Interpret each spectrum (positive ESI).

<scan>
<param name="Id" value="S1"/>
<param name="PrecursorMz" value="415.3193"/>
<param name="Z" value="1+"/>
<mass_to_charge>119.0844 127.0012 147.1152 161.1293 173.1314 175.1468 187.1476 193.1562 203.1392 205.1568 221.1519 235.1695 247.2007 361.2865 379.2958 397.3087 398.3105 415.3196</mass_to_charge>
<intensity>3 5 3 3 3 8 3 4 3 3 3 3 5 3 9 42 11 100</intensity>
<ion>"C9H11+" "" "C11H15+" "" "C13H17+" "C13H19+" "C14H19+" "" "" "C14H21O+" "C14H21O2+" "" "" "C27H37+" "C27H39O+" "C27H41O2+" "" "C27H43O3+ (precursor)"</ion>
</scan>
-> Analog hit: 9-acetyl-17-hydroxy-10,14-dimethyl-20-oxahexacyclo[11.9.0.0<2,10>.0<4,9>.0<14, 19>.0<19,21>]docosane | CC(=O)C12CCCCC1CC1C3CC4OC45CC(O)CCC5(C)C3CCC12C | [M+H]+ | delta +28.0313 | +C2H4. Ion C27H43O3+, neutral C27H42O3. The scaffold is a hypothesis. Observed at 7.3 min.

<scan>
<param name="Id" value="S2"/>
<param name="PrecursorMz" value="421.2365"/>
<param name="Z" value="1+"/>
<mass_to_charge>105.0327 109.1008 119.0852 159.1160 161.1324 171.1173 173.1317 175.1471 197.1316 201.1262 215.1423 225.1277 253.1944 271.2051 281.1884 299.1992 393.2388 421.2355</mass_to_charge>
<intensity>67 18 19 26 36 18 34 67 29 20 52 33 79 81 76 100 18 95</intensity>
<ion>"C7H5O+" "C8H13+" "C9H11+" "C12H15+" "" "" "C13H17+" "" "C15H17+" "C14H17O+" "C15H19O+" "" "C19H25+" "C19H27O+" "C20H25O+" "C20H27O2+" "" "C27H33O4+ (precursor)"</ion>
</scan>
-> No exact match. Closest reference: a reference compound, C=C1C(O)C(OC(=O)c2ccccc2)C2C(C)(C(=O)O)CCCC2(C)C1CCC(C)=CCO ([M+H-H2O]+ 439.2479), shifted by -18.0106 (-H2O). That gives C27H33O4+. The link is tentative. Observed at 8.1 min.

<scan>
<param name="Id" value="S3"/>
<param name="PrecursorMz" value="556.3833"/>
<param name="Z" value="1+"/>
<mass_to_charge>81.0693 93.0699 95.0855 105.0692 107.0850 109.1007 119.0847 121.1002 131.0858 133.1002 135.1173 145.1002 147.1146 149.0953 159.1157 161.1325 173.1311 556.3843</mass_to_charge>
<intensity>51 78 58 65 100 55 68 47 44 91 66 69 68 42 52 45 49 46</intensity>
<ion>"C6H9+" "C7H9+" "C7H11+" "C8H9+" "C8H11+" "C8H13+" "C9H11+" "" "C10H11+" "" "" "C11H13+" "" "C10H13O+" "C12H15+" "" "C13H17+" "C30H54NO8+ (precursor)"</ion>
</scan>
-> The ion is C30H54NO8+. Observed at 7.3 min.

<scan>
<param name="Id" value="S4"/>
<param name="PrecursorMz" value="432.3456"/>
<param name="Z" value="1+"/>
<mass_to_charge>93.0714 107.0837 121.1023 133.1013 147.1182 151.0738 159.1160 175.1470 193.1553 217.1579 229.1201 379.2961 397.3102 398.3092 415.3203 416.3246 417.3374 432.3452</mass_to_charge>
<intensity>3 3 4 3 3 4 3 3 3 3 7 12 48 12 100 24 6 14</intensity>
<ion>"" "" "" "" "" "C9H11O2+" "" "" "" "" "C15H17O2+" "C27H39O+" "C27H41O2+" "" "C27H43O3+" "" "" "C27H46NO3+ (precursor)"</ion>
</scan>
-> The ion is C27H46NO3+. Observed at 7.2 min.

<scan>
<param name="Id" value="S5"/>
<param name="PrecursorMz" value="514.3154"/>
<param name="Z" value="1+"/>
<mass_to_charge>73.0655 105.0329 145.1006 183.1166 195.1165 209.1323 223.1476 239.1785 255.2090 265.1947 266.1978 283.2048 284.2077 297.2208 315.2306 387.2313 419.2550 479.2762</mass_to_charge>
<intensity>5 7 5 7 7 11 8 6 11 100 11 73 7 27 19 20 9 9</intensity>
<ion>"" "C7H5O+" "C11H13+" "C14H15+" "C15H15+" "C16H17+" "C17H19+" "C18H23+" "C19H27+" "C20H25+" "" "C20H27O+" "" "C21H29O+" "C21H31O2+" "C27H31O2+" "C28H35O3+" "C30H39O5+"</ion>
</scan>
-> C30H44NO6+; most likely C30H40O6 as [M+NH4]+. No structure assigned. Observed at 8.1 min.

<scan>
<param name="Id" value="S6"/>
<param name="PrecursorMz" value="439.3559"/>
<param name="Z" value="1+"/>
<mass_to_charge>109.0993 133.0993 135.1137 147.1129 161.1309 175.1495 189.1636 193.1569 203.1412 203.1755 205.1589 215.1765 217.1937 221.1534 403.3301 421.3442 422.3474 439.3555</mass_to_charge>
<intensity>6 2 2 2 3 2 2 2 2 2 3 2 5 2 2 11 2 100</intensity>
<ion>"" "" "" "" "" "" "C14H21+" "C13H21O+" "C14H19O+" "" "C14H21O+" "" "C16H25+" "C14H21O2+" "" "C30H45O+" "" "C30H47O2+ (precursor)"</ion>
</scan>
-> The ion is C30H47O2+. Observed at 7.7 min.

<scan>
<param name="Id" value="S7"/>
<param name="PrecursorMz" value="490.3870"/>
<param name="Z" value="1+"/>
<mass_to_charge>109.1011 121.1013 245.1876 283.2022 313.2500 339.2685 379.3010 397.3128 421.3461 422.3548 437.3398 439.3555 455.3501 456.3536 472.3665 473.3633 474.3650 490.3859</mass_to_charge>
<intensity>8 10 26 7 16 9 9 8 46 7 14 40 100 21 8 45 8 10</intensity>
<ion>"C8H13+" "" "C17H25O+" "" "C22H33O+" "" "" "" "" "" "C30H45O2+" "" "C30H47O3+" "" "" "" "" "C30H52NO4+ (precursor)"</ion>
</scan>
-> C30H52NO4+; most likely C30H48O4 as [M+NH4]+. No structure assigned. Observed at 8.1 min.

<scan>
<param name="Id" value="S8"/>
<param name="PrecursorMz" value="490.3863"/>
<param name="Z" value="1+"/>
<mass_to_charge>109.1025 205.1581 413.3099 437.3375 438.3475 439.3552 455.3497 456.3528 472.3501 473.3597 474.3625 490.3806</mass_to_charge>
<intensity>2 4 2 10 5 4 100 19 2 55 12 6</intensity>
<ion>"" "C14H21O+" "" "C30H45O2+" "" "" "C30H47O3+" "" "" "C30H49O4+" "" "C30H52NO4+ (precursor)"</ion>
</scan>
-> C30H52NO4+; most likely C30H48O4 as [M+NH4]+. No structure assigned. Observed at 7.8 min.

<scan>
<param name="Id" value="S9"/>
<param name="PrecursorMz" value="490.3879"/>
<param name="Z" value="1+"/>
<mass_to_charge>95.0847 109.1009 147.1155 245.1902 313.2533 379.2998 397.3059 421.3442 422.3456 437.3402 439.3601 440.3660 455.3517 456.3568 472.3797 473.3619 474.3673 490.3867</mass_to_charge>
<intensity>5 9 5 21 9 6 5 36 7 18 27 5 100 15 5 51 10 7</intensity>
<ion>"C7H11+" "C8H13+" "C11H15+" "C17H25O+" "" "C27H39O+" "C27H41O2+" "" "" "C30H45O2+" "" "" "C30H47O3+" "" "" "C30H49O4+" "" "C30H52NO4+ (precursor)"</ion>
</scan>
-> The ion is C30H52NO4+. Observed at 8.0 min.

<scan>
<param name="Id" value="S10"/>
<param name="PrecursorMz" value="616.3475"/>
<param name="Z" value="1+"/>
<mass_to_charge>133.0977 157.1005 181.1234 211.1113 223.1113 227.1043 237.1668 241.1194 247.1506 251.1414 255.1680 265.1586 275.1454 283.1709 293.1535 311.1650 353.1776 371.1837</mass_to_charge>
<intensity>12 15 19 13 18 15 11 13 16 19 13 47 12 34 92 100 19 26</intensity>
<ion>"" "C12H13+" "" "C15H15O+" "C16H15O+" "C15H15O2+" "C11H25O5+" "C16H17O2+" "" "C18H19O+" "" "C19H21O+" "" "" "C20H21O2+" "C23H21N+•" "C15H29O9+" "C22H27O5+"</ion>
</scan>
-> The ion is C34H50NO9+. Observed at 8.2 min.

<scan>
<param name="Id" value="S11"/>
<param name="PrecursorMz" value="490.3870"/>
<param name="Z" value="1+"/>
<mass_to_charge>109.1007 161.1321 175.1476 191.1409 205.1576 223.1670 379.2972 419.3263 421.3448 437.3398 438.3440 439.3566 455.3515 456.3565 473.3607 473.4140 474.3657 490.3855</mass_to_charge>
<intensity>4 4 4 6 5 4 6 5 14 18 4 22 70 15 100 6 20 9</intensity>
<ion>"C8H13+" "" "C13H19+" "C13H19O+" "C14H21O+" "" "C27H39O+" "C30H43O+" "" "C30H45O2+" "" "" "C30H47O3+" "" "C30H49O4+" "" "" "C30H52NO4+ (precursor)"</ion>
</scan>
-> The ion is C30H52NO4+. Observed at 7.3 min.

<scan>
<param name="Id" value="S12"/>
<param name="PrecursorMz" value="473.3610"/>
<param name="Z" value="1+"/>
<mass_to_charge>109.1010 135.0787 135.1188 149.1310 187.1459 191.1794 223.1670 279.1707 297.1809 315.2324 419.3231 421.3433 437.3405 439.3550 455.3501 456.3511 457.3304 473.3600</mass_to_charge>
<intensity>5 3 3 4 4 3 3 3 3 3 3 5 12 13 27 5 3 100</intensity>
<ion>"C8H13+" "C9H11O+" "" "" "C14H19+" "C14H23+" "C14H23O2+" "" "" "" "" "" "C30H45O2+" "" "C30H47O3+" "" "C29H45O4+" "C30H49O4+ (precursor)"</ion>
</scan>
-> The ion is C30H49O4+. Likely class: Prenol lipids. Observed at 7.4 min.

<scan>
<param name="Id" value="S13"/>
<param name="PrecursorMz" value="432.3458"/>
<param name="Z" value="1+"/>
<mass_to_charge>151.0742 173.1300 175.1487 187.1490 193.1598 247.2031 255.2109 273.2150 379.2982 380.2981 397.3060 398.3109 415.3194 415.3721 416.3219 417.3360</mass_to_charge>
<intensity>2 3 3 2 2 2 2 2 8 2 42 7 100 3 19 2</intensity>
<ion>"" "" "" "" "" "" "" "" "C27H39O+" "" "C27H41O2+" "" "C27H43O3+" "" "" ""</ion>
</scan>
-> C27H46NO3+; most likely C27H42O3 as [M+NH4]+. No structure assigned. Observed at 7.4 min.

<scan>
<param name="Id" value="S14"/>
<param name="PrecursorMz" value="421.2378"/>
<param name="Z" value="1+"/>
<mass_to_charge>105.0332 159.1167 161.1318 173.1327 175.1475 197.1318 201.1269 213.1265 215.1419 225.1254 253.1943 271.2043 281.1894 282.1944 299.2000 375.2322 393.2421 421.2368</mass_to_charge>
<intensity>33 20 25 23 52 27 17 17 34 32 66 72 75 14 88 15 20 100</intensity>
<ion>"C7H5O+" "C12H15+" "" "" "" "C15H17+" "C14H17O+" "" "C15H19O+" "C16H17O+" "C19H25+" "C19H27O+" "C20H25O+" "" "C20H27O2+" "" "" "C27H33O4+ (precursor)"</ion>
</scan>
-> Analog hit: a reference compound | C=C1C(O)C(OC(=O)c2ccccc2)C2C(C)(C(=O)O)CCCC2(C)C1CCC(C)=CCO | [M+H-H2O]+ | delta -18.0106 | -H2O. Ion formula C27H33O4+. The scaffold is a hypothesis. Observed at 8.2 min.

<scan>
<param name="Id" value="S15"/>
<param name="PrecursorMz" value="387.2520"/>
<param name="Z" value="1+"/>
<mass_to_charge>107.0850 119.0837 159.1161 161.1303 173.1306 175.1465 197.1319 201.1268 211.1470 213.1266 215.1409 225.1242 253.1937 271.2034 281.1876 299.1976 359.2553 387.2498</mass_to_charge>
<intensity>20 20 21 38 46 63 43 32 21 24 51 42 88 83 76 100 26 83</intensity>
<ion>"C8H11+" "" "C12H15+" "" "C13H17+" "C13H19+" "C15H17+" "C14H17O+" "C16H19+" "C15H17O+" "C15H19O+" "" "C19H25+" "C19H27O+" "C20H25O+" "C20H27O2+" "C23H35O3+" "C24H35O4+ (precursor)"</ion>
</scan>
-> The ion is C24H35O4+. Observed at 7.8 min.

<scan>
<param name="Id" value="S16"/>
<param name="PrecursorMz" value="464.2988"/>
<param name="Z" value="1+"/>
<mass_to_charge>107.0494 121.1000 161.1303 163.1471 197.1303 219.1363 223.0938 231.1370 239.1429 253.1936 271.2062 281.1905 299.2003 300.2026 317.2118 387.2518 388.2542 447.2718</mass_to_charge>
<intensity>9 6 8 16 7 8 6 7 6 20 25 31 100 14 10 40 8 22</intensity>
<ion>"C7H7O+" "" "" "C12H19+" "C15H17+" "C14H19O2+" "C12H15O4+" "C15H19O2+" "C17H19O+" "C19H25+" "" "" "C20H27O2+" "" "" "C24H35O4+" "" "C26H39O6+"</ion>
</scan>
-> C26H42NO6+; most likely C26H38O6 as [M+NH4]+. No structure assigned. Observed at 7.3 min.

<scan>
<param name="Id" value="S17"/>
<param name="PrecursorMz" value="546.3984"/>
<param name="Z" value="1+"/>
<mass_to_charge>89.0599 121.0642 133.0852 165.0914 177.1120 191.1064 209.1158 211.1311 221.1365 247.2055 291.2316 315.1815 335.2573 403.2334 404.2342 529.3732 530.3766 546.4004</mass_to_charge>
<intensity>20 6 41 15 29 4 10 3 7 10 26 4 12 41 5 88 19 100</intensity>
<ion>"" "C8H9O+" "" "" "" "C12H15O2+" "C12H17O3+" "" "" "C17H27O+" "C19H31O2+" "" "" "" "" "C29H53O8+" "" "C29H56NO8+ (precursor)"</ion>
</scan>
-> C29H56NO8+; most likely C29H52O8 as [M+NH4]+. No structure assigned. Observed at 8.0 min.
Structure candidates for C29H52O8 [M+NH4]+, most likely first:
CCCCCCC(C)(C)c1ccc(OCCOCCOCCOCCOCCOCCOCCO)cc1, p=0.20
CCCCCCCCCc1ccc(OCCOCCOCCOCCOCCOCCOCCO)cc1, p=0.15
CCC(C)CCC(CC)c1ccc(OCCOCCOCCOCCOCCOCCOCCO)cc1, p=0.05
CC(C)CCCCCCc1ccc(OCCOCCOCCOCCOCCOCCOCCO)cc1, p=0.04
none of these, p=0.56

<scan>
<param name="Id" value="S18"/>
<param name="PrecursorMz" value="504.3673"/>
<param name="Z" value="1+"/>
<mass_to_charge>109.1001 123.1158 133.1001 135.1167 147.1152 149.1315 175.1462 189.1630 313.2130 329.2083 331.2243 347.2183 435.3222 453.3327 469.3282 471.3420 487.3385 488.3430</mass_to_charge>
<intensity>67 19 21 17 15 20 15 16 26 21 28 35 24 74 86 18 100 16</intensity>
<ion>"C8H13+" "C9H15+" "" "C10H15+" "C11H15+" "" "C13H19+" "C14H21+" "C21H29O2+" "C21H29O3+" "C21H31O3+" "C21H31O4+" "" "" "C30H45O4+" "" "C30H47O5+" ""</ion>
</scan>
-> C30H50NO5+; most likely C30H46O5 as [M+NH4]+. No structure assigned. Observed at 7.7 min.

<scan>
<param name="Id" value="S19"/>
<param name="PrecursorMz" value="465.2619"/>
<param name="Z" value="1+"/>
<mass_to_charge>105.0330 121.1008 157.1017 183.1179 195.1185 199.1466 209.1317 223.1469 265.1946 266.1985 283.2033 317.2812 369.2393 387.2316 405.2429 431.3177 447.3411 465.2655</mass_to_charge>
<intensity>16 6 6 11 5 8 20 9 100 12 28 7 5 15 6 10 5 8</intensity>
<ion>"C7H5O+" "" "" "" "" "C15H19+" "C16H17+" "C17H19+" "C20H25+" "" "C20H27O+" "" "C24H33O3+" "C27H31O2+" "" "" "" "C29H37O5+ (precursor)"</ion>
</scan>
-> The ion is C29H37O5+. Observed at 8.2 min.

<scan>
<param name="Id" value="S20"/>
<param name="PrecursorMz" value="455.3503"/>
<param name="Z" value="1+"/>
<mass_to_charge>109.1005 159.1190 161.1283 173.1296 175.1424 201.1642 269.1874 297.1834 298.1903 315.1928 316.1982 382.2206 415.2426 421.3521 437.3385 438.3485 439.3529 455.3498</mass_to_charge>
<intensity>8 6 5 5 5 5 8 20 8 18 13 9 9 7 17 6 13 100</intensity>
<ion>"C8H13+" "" "" "" "" "" "C19H25O+" "C20H25O2+" "C20H26O2+•" "C20H27O3+" "" "" "" "" "C30H45O2+" "C30H46O2+•" "" "C30H47O3+ (precursor)"</ion>
</scan>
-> The ion is C30H47O3+. Observed at 7.5 min.
Structure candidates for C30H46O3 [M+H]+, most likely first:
Ganoderic Acid Y, CC(=CCCC(C)C1CCC2(C)C3=CCC4C(C)(CCC(O)C4(C)C)C3=CCC12C)C(=O)O, p=0.06
24,25-Epoxytirucall-7-en-3,23-dione, CC(CC(=O)C1OC1(C)C)C1CCC2(C)C3=CCC4C(C)(C)C(=O)CCC4(C)C3CCC12C, p=0.05
none of these, p=0.89

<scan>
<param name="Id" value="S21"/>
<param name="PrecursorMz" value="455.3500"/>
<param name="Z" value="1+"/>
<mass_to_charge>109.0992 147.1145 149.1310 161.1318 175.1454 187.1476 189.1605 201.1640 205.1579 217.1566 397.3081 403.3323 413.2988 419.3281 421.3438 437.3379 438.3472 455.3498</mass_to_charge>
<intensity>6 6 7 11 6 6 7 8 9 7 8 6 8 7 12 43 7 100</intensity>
<ion>"" "" "" "" "" "C14H19+" "" "" "C14H21O+" "C15H21O+" "C27H41O2+" "" "" "C30H43O+" "" "C30H45O2+" "C30H46O2+•" "C30H47O3+ (precursor)"</ion>
</scan>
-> The ion is C30H47O3+. Observed at 7.7 min.

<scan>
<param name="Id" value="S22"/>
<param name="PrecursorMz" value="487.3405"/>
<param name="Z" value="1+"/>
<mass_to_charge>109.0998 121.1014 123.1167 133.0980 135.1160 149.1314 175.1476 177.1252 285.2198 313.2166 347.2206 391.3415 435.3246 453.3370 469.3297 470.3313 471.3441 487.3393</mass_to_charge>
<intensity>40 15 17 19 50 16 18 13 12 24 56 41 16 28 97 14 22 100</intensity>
<ion>"C8H13+" "" "C9H15+" "" "C10H15+" "" "C13H19+" "C12H17O+" "C20H29O+" "" "C21H31O4+" "" "" "" "C30H45O4+" "" "" "C30H47O5+ (precursor)"</ion>
</scan>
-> The ion is C30H47O5+. Observed at 7.4 min.

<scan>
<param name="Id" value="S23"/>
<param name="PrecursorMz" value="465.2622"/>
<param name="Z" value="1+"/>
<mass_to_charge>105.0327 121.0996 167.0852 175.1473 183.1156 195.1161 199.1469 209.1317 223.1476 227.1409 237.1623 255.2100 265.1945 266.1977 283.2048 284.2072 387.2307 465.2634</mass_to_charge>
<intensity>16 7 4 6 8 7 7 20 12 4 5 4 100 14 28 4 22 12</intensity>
<ion>"C7H5O+" "" "C13H11+" "C13H19+" "C14H15+" "C15H15+" "C15H19+" "C16H17+" "C17H19+" "" "C18H21+" "C19H27+" "C20H25+" "" "C20H27O+" "" "C27H31O2+" "C29H37O5+ (precursor)"</ion>
</scan>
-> The ion is C29H37O5+. Observed at 8.2 min.

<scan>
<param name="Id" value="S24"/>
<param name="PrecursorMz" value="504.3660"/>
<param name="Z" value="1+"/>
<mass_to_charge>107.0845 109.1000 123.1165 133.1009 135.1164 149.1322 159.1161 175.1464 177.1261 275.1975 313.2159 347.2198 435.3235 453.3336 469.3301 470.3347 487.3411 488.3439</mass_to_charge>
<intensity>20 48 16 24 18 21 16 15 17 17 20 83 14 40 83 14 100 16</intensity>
<ion>"C8H11+" "C8H13+" "C9H15+" "" "C10H15+" "" "C12H15+" "C13H19+" "C12H17O+" "C18H27O2+" "C21H29O2+" "C21H31O4+" "" "" "C30H45O4+" "" "C30H47O5+" ""</ion>
</scan>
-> C30H50NO5+; most likely C30H46O5 as [M+NH4]+. No structure assigned. Observed at 7.4 min.

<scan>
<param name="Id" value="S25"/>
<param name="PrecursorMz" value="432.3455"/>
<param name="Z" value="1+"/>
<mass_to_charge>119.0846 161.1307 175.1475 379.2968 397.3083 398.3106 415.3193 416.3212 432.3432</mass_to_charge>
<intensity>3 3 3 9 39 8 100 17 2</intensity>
<ion>"" "" "" "C27H39O+" "C27H41O2+" "" "C27H43O3+" "" "C27H46NO3+ (precursor)"</ion>
</scan>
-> The ion is C27H46NO3+. Observed at 7.4 min.

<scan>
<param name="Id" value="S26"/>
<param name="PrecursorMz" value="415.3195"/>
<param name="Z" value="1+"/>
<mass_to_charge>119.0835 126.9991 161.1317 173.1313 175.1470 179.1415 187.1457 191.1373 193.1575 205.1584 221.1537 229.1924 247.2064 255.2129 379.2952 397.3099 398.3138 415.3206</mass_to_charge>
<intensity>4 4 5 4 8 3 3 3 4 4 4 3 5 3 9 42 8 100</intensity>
<ion>"" "" "" "C13H17+" "C13H19+" "C12H19O+" "" "" "C13H21O+" "C14H21O+" "C14H21O2+" "C17H25+" "" "" "C27H39O+" "C27H41O2+" "" "C27H43O3+ (precursor)"</ion>
</scan>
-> The ion is C27H43O3+. Observed at 7.4 min.

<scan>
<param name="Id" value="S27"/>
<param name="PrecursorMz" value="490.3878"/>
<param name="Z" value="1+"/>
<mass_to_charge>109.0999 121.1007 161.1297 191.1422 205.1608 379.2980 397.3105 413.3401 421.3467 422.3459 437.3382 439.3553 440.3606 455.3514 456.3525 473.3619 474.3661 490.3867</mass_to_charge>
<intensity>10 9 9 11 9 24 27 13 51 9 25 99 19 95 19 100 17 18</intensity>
<ion>"C8H13+" "" "" "C13H19O+" "" "C27H39O+" "C27H41O2+" "C28H45O2+" "" "" "C30H45O2+" "" "" "C30H47O3+" "" "C30H49O4+" "" "C30H52NO4+ (precursor)"</ion>
</scan>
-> The ion is C30H52NO4+. Observed at 8.3 min.

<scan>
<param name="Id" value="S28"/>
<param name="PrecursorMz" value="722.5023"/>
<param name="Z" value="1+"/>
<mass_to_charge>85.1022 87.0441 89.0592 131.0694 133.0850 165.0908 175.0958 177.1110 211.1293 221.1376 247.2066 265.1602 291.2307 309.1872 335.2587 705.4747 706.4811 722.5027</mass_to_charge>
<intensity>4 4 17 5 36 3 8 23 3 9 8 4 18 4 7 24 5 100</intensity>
<ion>"" "C4H7O2+" "C4H9O2+" "C6H11O3+" "" "C10H13O2+" "C8H15O4+" "C8H17O4+" "" "C10H21O5+" "" "" "C19H31O2+" "C14H29O7+" "C24H33N+•" "C37H69O12+" "" "C37H72NO12+ (precursor)"</ion>
</scan>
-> The ion is C37H72NO12+. Observed at 8.0 min.

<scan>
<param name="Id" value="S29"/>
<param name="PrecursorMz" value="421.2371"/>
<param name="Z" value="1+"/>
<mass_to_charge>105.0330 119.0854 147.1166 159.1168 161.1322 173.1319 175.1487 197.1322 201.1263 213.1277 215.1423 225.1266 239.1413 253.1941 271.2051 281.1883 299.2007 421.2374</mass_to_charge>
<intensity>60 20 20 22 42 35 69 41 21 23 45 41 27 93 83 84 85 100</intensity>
<ion>"C7H5O+" "C9H11+" "C11H15+" "C12H15+" "" "C13H17+" "" "C15H17+" "C14H17O+" "" "C15H19O+" "C16H17O+" "C17H19O+" "C19H25+" "C19H27O+" "C20H25O+" "C20H27O2+" "C27H33O4+ (precursor)"</ion>
</scan>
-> The ion is C27H33O4+. Observed at 8.1 min.

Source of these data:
Organism: Euphorbia lathyris
Instrument: Maxis II q-TOF
Preparation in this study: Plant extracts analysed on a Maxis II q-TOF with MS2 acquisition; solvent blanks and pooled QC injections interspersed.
Project: Various plant parts
Tags: Euphorbia, LC-MS
MassIVE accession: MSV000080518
